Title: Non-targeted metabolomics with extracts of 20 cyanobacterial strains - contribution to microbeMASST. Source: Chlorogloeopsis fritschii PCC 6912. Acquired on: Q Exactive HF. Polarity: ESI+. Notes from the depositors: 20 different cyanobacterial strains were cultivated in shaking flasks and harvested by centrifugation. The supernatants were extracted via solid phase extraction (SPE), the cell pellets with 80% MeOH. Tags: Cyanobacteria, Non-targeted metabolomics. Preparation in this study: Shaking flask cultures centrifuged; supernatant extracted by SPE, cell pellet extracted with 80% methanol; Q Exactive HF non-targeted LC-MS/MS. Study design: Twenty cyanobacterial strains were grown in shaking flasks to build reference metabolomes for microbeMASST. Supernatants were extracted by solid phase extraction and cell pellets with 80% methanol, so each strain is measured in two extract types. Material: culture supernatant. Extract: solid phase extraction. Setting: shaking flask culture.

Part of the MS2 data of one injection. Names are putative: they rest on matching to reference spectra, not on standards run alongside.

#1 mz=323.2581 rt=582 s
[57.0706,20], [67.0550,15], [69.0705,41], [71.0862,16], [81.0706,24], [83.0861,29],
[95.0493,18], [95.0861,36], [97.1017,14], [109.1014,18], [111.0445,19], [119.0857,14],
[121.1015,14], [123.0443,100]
The ion is C20H35O3+. Estimated probability 1.00.
Peaks:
- m/z 57.0706 C4H9+
- m/z 67.0550 C5H7+
- m/z 69.0705 C5H9+
- m/z 71.0862 C5H11+
- m/z 81.0706 C6H9+
- m/z 83.0861 C6H11+
- m/z 95.0493 C6H7O+
- m/z 95.0861 C7H11+
- m/z 97.1017 C7H13+
- m/z 109.1014 C8H13+
- m/z 111.0445 C6H7O2+
- m/z 119.0857 C9H11+
- m/z 121.1015 C9H13+
- m/z 123.0443 C7H7O2+

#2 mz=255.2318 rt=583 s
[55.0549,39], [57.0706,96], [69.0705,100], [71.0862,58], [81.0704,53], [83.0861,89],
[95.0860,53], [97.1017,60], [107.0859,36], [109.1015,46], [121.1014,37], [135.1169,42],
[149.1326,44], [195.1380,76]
The ion is C16H31O2+. Likely class: Fatty Acyls. Estimated probability 1.00.
Peaks:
- m/z 55.0549 C4H7+
- m/z 57.0706 C4H9+
- m/z 69.0705 C5H9+
- m/z 71.0862 C5H11+
- m/z 81.0704 C6H9+
- m/z 83.0861 C6H11+
- m/z 95.0860 C7H11+
- m/z 97.1017 C7H13+
- m/z 107.0859 C8H11+
- m/z 109.1015 C8H13+
- m/z 121.1014 C9H13+
- m/z 135.1169 C10H15+

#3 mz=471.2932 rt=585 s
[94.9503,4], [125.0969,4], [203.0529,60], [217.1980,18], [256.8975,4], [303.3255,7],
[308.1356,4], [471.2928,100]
Unassigned.

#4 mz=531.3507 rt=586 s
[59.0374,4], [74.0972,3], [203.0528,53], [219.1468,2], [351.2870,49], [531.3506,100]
No confident match or formula.

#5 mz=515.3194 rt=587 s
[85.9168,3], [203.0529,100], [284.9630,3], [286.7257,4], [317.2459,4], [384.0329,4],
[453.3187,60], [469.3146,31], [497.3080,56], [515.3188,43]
No annotation.

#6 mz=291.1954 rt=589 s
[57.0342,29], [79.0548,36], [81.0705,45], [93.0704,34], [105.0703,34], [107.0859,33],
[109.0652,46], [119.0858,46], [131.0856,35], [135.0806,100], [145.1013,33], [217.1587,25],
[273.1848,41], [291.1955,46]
The ion is C18H27O3+. Estimated probability 1.00.
Peaks:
- m/z 57.0342 C3H5O+
- m/z 79.0548 C6H7+
- m/z 81.0705 C6H9+
- m/z 93.0704 C7H9+
- m/z 105.0703 C8H9+
- m/z 107.0859 C8H11+
- m/z 109.0652 C7H9O+
- m/z 119.0858 C9H11+
- m/z 131.0856 C10H11+
- m/z 135.0806 C9H11O+
- m/z 145.1013 C11H13+
- m/z 217.1587 C15H21O+ (C3H6O2 lost)
- m/z 273.1848 C18H25O2+ (H2O lost)
- m/z 291.1955 C18H27O3+ (precursor)

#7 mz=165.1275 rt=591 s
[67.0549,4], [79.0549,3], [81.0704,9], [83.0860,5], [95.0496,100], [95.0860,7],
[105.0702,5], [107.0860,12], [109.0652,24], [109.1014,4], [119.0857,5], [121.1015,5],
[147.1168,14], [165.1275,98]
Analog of Cashmeran (CC1C(C)(C)C2=C(C(=O)CCC2)C1(C)C); mass difference -42.0470, -C3H6. (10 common, 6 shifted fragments) So [M+H]+ of C11H16O. The link is tentative.
Peaks:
- m/z 67.0549 C5H7+ (C6H10O lost)
- m/z 79.0549 C6H7+ (C5H10O lost)
- m/z 81.0704 C6H9+ (C5H8O lost)
- m/z 83.0860 C6H11+ (C5H6O lost)
- m/z 95.0496 C6H7O+ (C5H10 lost)
- m/z 95.0860 C7H11+ (C4H6O lost)
- m/z 105.0702 C8H9+ (C3H8O lost)
- m/z 107.0860 C8H11+ (C3H6O lost)
- m/z 109.0652 C7H9O+ (C4H8 lost)
- m/z 109.1014 C8H13+ (C3H4O lost)
- m/z 119.0857 C9H11+ (C2H6O lost)
- m/z 121.1015 C9H13+ (C2H4O lost)
- m/z 147.1168 C11H15+ (H2O lost)
- m/z 165.1275 C11H17O+ (precursor)

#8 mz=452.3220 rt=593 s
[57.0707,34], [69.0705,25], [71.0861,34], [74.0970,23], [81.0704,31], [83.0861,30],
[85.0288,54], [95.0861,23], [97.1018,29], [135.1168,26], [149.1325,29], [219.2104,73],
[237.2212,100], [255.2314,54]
The ion is C22H46NO8+. Likely class: Fatty Acyls. Estimated probability 1.00.
Peaks:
- m/z 57.0707 C4H9+
- m/z 69.0705 C5H9+
- m/z 71.0861 C5H11+
- m/z 81.0704 C6H9+
- m/z 83.0861 C6H11+
- m/z 85.0288 C4H5O2+
- m/z 95.0861 C7H11+
- m/z 97.1018 C7H13+
- m/z 135.1168 C10H15+
- m/z 149.1325 C11H17+
- m/z 219.2104 C16H27+
- m/z 237.2212 C16H29O+

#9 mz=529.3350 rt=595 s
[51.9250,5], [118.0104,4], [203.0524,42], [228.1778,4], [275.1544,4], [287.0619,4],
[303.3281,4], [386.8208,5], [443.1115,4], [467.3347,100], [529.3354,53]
Unknown.

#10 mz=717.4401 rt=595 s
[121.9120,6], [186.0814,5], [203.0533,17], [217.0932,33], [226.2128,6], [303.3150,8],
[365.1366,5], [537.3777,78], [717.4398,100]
Unassigned.

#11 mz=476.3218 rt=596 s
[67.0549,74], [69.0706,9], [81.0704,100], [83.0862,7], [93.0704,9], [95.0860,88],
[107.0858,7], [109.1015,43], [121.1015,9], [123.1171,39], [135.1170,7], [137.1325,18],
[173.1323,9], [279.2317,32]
Ion C24H46NO8+, likely [M+NH4]+ of C24H42O8; structure open. Estimated probability 0.93.
Peaks:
- m/z 67.0549 C5H7+
- m/z 69.0706 C5H9+
- m/z 81.0704 C6H9+
- m/z 83.0862 C6H11+
- m/z 93.0704 C7H9+
- m/z 95.0860 C7H11+
- m/z 107.0858 C8H11+
- m/z 109.1015 C8H13+
- m/z 121.1015 C9H13+
- m/z 123.1171 C9H15+
- m/z 135.1170 C10H15+
- m/z 137.1325 C10H17+
- m/z 173.1323 C13H17+
- m/z 279.2317 C18H31O2+

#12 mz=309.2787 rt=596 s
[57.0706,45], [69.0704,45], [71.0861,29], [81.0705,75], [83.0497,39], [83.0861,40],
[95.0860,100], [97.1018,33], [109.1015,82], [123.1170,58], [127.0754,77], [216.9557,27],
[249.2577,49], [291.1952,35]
The ion is C20H37O2+. Likely class: Fatty Acyls. Estimated probability 1.00.
Peaks:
- m/z 57.0706 C4H9+
- m/z 69.0704 C5H9+
- m/z 71.0861 C5H11+
- m/z 81.0705 C6H9+
- m/z 83.0497 C5H7O+
- m/z 83.0861 C6H11+
- m/z 95.0860 C7H11+
- m/z 97.1018 C7H13+
- m/z 109.1015 C8H13+
- m/z 123.1170 C9H15+
- m/z 127.0754 C7H11O2+
- m/z 249.2577 C18H33+ (C2H4O2 lost)

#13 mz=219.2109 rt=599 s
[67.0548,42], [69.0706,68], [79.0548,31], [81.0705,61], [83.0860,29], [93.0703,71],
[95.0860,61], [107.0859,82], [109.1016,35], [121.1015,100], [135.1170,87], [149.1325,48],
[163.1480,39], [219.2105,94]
The ion is C16H27+. Estimated probability 1.00.
Peaks:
- m/z 67.0548 C5H7+
- m/z 69.0706 C5H9+
- m/z 79.0548 C6H7+
- m/z 81.0705 C6H9+
- m/z 83.0860 C6H11+
- m/z 93.0703 C7H9+
- m/z 95.0860 C7H11+
- m/z 107.0859 C8H11+
- m/z 109.1016 C8H13+
- m/z 121.1015 C9H13+ (C7H14 lost)
- m/z 135.1170 C10H15+ (C6H12 lost)
- m/z 149.1325 C11H17+ (C5H10 lost)
- m/z 163.1480 C12H19+ (C4H8 lost)
- m/z 219.2105 C16H27+ (precursor)

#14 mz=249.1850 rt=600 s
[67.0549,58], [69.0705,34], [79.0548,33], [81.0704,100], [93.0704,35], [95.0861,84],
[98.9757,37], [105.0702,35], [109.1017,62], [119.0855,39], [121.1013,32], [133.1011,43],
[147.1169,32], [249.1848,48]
The ion is C16H25O2+. Estimated probability 0.99.
Peaks:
- m/z 67.0549 C5H7+
- m/z 69.0705 C5H9+
- m/z 79.0548 C6H7+
- m/z 81.0704 C6H9+
- m/z 93.0704 C7H9+
- m/z 95.0861 C7H11+
- m/z 105.0702 C8H9+
- m/z 109.1017 C8H13+
- m/z 119.0855 C9H11+
- m/z 121.1013 C9H13+
- m/z 133.1011 C10H13+
- m/z 147.1169 C11H15+
- m/z 249.1848 C16H25O2+ (precursor)

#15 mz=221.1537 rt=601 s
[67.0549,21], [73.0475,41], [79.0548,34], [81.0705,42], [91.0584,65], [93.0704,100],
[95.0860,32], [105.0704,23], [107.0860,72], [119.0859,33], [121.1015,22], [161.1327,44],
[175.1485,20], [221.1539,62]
The ion is C14H21O2+. Estimated probability 1.00.
Peaks:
- m/z 67.0549 C5H7+
- m/z 79.0548 C6H7+
- m/z 81.0705 C6H9+
- m/z 93.0704 C7H9+
- m/z 95.0860 C7H11+
- m/z 105.0704 C8H9+
- m/z 107.0860 C8H11+
- m/z 119.0859 C9H11+
- m/z 121.1015 C9H13+
- m/z 161.1327 C12H17+ (C2H4O2 lost)
- m/z 175.1485 C13H19+ (CH2O2 lost)
- m/z 221.1539 C14H21O2+ (precursor)

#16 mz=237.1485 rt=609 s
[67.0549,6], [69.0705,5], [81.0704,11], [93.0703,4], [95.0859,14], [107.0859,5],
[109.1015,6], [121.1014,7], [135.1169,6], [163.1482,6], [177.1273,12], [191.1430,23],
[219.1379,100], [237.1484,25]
The ion is C14H21O3+. Estimated probability 0.99.
Peaks:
- m/z 67.0549 C5H7+
- m/z 69.0705 C5H9+
- m/z 81.0704 C6H9+
- m/z 93.0703 C7H9+
- m/z 95.0859 C7H11+
- m/z 107.0859 C8H11+
- m/z 109.1015 C8H13+
- m/z 121.1014 C9H13+
- m/z 135.1169 C10H15+
- m/z 163.1482 C12H19+ (C2H2O3 lost)
- m/z 177.1273 C12H17O+ (C2H4O2 lost)
- m/z 191.1430 C13H19O+ (CH2O2 lost)
- m/z 219.1379 C14H19O2+ (H2O lost)
- m/z 237.1484 C14H21O3+ (precursor)

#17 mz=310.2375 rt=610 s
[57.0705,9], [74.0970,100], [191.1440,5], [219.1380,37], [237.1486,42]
The ion is C18H32NO3+. Estimated probability 0.97.
Peaks:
- m/z 57.0705 C4H9+
- m/z 74.0970 C4H12N+
- m/z 191.1440 C13H19O+
- m/z 237.1486 C14H21O3+ (C4H11N lost)

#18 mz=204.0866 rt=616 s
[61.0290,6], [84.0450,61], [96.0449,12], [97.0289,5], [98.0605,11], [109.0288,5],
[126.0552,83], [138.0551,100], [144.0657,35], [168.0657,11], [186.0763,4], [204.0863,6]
Putatively N-acetylglucosamine (C8H15NO6, [M+H-H2O]+): CC(O)=NC1C(O)OC(CO)C(O)C1O. Class: Organic oxygen compounds > Organooxygen compounds.
Peaks:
- m/z 61.0290 C2H5O2+
- m/z 84.0450 C4H6NO+
- m/z 96.0449 C5H6NO+
- m/z 97.0289 C5H5O2+
- m/z 98.0605 C5H8NO+
- m/z 109.0288 C6H5O2+ (C2H9NO3 lost)
- m/z 126.0552 C6H8NO2+ (C2H6O3 lost)
- m/z 138.0551 C7H8NO2+ (CH6O3 lost)
- m/z 144.0657 C6H10NO3+ (C2H4O2 lost)
- m/z 168.0657 C8H10NO3+ (2 H2O lost)
- m/z 186.0763 C8H12NO4+ (H2O lost)
- m/z 204.0863 C8H14NO5+ (precursor)

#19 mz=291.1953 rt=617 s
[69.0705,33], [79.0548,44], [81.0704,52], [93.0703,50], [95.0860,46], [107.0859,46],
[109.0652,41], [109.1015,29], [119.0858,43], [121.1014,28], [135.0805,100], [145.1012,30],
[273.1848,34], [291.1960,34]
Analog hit: FA 18:3;O2 | [M+H-H2O]+ | delta -2.0157 | -H2. (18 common, 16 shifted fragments) Ion formula C18H27O3+. The scaffold is a hypothesis.
Peaks:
- m/z 69.0705 C5H9+
- m/z 79.0548 C6H7+
- m/z 81.0704 C6H9+
- m/z 93.0703 C7H9+
- m/z 95.0860 C7H11+
- m/z 107.0859 C8H11+
- m/z 109.0652 C7H9O+
- m/z 109.1015 C8H13+
- m/z 119.0858 C9H11+
- m/z 121.1014 C9H13+
- m/z 135.0805 C9H11O+
- m/z 145.1012 C11H13+
- m/z 273.1848 C18H25O2+ (H2O lost)
- m/z 291.1960 C18H27O3+ (precursor)

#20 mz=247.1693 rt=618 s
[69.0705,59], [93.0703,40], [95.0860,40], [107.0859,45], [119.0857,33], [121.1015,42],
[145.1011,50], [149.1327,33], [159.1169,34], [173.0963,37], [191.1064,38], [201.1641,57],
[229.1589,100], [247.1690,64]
The ion is C16H23O2+. Estimated probability 0.99.
Peaks:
- m/z 69.0705 C5H9+
- m/z 93.0703 C7H9+
- m/z 95.0860 C7H11+
- m/z 107.0859 C8H11+
- m/z 119.0857 C9H11+
- m/z 121.1015 C9H13+
- m/z 145.1011 C11H13+
- m/z 149.1327 C11H17+ (C5H6O2 lost)
- m/z 159.1169 C12H15+ (C4H8O2 lost)
- m/z 173.0963 C12H13O+ (C4H10O lost)
- m/z 191.1064 C12H15O2+ (C4H8 lost)
- m/z 201.1641 C15H21+ (CH2O2 lost)
- m/z 229.1589 C16H21O+ (H2O lost)
- m/z 247.1690 C16H23O2+ (precursor)

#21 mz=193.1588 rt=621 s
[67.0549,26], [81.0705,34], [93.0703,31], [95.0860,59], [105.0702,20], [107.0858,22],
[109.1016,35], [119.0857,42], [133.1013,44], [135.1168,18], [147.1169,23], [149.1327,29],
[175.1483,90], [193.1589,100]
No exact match. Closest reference: 12-Hydroxy lauric acid, O=C(O)CCCCCCCCCCCO ([M+H-2H2O]+ 181.1587), shifted by +12.0000 (+C). 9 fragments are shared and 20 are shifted. Ion formula C13H21O+.
Peaks:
- m/z 67.0549 C5H7+
- m/z 81.0705 C6H9+
- m/z 93.0703 C7H9+
- m/z 95.0860 C7H11+ (C6H10O lost)
- m/z 105.0702 C8H9+ (C5H12O lost)
- m/z 107.0858 C8H11+ (C5H10O lost)
- m/z 109.1016 C8H13+ (C5H8O lost)
- m/z 119.0857 C9H11+ (C4H10O lost)
- m/z 133.1013 C10H13+ (C3H8O lost)
- m/z 135.1168 C10H15+ (C3H6O lost)
- m/z 147.1169 C11H15+ (C2H6O lost)
- m/z 149.1327 C11H17+ (C2H4O lost)
- m/z 175.1483 C13H19+ (H2O lost)
- m/z 193.1589 C13H21O+ (precursor)

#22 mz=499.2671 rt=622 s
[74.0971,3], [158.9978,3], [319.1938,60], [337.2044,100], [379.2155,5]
No confident match or formula.

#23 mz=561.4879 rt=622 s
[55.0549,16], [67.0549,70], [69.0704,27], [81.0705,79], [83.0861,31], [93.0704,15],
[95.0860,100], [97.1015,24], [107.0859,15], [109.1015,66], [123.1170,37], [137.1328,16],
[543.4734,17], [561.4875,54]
The ion is C36H65O4+. Estimated probability 1.00.
Possible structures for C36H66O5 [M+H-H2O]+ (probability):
- 0.04 CCCCCCC(O)CC=CCCCCCCCC(=O)OC(=O)CCCCCCCC=CCC(O)CCCCCC
- 0.04 CCCCCC=CCC(CCCCCCCCC(=O)O)OC(CC=CCCCCC)CCCCCCCCC(=O)O
- 0.04 CCCCCCC(CC=CCCCCCCCC(=O)O)OC(CC=CCCCCCCCC(=O)O)CCCCCC
- 0.03 CCCCCCC(O)CC=CCCCCCCCC(=O)OC(CC=CCCCCCCCC(=O)O)CCCCCC
- 0.85 not listed
Peaks:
- m/z 55.0549 C4H7+
- m/z 67.0549 C5H7+
- m/z 69.0704 C5H9+
- m/z 81.0705 C6H9+
- m/z 83.0861 C6H11+
- m/z 93.0704 C7H9+
- m/z 95.0860 C7H11+
- m/z 97.1015 C7H13+
- m/z 107.0859 C8H11+
- m/z 109.1015 C8H13+
- m/z 123.1170 C9H15+
- m/z 137.1328 C10H17+
- m/z 561.4875 C36H65O4+ (precursor)

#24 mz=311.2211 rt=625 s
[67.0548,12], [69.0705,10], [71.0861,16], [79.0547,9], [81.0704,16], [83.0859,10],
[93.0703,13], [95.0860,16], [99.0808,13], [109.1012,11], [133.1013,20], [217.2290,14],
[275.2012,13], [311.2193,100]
Unassigned.

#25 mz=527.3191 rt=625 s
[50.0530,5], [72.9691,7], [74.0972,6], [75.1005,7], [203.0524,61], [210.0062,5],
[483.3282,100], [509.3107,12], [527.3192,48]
Unknown.

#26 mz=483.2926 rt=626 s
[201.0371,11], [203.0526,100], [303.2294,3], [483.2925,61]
Ion C24H44NaO8+, likely [M+Na]+ of C24H44O8; structure open. Estimated probability 0.98.
Peaks:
- m/z 201.0371 C6H10NaO6+
- m/z 203.0526 C6H12NaO6+
- m/z 483.2925 C24H44NaO8+ (precursor)

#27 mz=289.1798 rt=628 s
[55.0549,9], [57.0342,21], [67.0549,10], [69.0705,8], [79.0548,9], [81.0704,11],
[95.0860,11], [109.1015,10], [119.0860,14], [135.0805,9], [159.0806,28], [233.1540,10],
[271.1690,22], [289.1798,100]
The ion is C18H25O3+. Estimated probability 1.00.
Peaks:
- m/z 55.0549 C4H7+
- m/z 57.0342 C3H5O+
- m/z 67.0549 C5H7+
- m/z 69.0705 C5H9+
- m/z 79.0548 C6H7+
- m/z 81.0704 C6H9+
- m/z 95.0860 C7H11+
- m/z 109.1015 C8H13+
- m/z 119.0860 C9H11+
- m/z 135.0805 C9H11O+
- m/z 159.0806 C11H11O+
- m/z 233.1540 C15H21O2+ (C3H4O lost)
- m/z 271.1690 C18H23O2+ (H2O lost)
- m/z 289.1798 C18H25O3+ (precursor)

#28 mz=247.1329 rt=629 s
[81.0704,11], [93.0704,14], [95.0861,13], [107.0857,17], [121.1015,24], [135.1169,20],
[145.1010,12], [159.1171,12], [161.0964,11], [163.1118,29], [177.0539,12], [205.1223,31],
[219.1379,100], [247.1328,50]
The ion is C15H19O3+. Estimated probability 0.99.
Peaks:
- m/z 81.0704 C6H9+
- m/z 93.0704 C7H9+
- m/z 95.0861 C7H11+
- m/z 107.0857 C8H11+
- m/z 121.1015 C9H13+
- m/z 135.1169 C10H15+
- m/z 145.1010 C11H13+
- m/z 159.1171 C12H15+ (C3H4O3 lost)
- m/z 161.0964 C11H13O+ (C4H6O2 lost)
- m/z 163.1118 C11H15O+ (C4H4O2 lost)
- m/z 205.1223 C13H17O2+ (C2H2O lost)
- m/z 219.1379 C14H19O2+ (CO lost)
- m/z 247.1328 C15H19O3+ (precursor)

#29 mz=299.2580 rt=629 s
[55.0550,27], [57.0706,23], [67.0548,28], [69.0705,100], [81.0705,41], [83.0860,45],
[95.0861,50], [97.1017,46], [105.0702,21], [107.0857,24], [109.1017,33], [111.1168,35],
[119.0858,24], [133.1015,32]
The ion is C18H35O3+. Estimated probability 1.00.
Peaks:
- m/z 55.0550 C4H7+
- m/z 57.0706 C4H9+
- m/z 67.0548 C5H7+
- m/z 69.0705 C5H9+
- m/z 81.0705 C6H9+
- m/z 83.0860 C6H11+
- m/z 95.0861 C7H11+
- m/z 97.1017 C7H13+
- m/z 105.0702 C8H9+
- m/z 107.0857 C8H11+
- m/z 109.1017 C8H13+
- m/z 111.1168 C8H15+
- m/z 119.0858 C9H11+
- m/z 133.1015 C10H13+

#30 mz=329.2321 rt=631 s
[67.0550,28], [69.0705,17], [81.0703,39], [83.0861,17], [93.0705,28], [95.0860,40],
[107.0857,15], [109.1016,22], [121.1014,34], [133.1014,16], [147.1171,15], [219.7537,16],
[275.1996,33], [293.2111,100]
The ion is C18H33O5+. Estimated probability 1.00.
Peaks:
- m/z 67.0550 C5H7+
- m/z 69.0705 C5H9+
- m/z 81.0703 C6H9+
- m/z 83.0861 C6H11+
- m/z 93.0705 C7H9+
- m/z 95.0860 C7H11+
- m/z 107.0857 C8H11+
- m/z 109.1016 C8H13+
- m/z 121.1014 C9H13+
- m/z 133.1014 C10H13+
- m/z 147.1171 C11H15+
- m/z 293.2111 C18H29O3+ (2 H2O lost)
